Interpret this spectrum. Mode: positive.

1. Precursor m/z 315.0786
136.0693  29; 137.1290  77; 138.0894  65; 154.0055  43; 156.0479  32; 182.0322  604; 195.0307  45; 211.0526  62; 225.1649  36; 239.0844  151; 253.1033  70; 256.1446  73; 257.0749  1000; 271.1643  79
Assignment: C10H16N2O8, seen as [M+Na]+; assigned to EDTA, O=C(O)CN(CCN(CC(=O)O)CC(=O)O)CC(=O)O. Eluted at 161 s.
Candidates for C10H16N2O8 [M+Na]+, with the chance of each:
  EDTA, O=C(O)CN(CCN(CC(=O)O)CC(=O)O)CC(=O)O 100%
  something else 0%

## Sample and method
Species: Homo sapiens
MS platform: LTQ Orbitrap Velos (Thermo Scientific)
Material: maternal plasma
Data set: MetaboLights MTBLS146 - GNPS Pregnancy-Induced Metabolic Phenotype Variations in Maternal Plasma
Keywords: Homo sapiens
Accession: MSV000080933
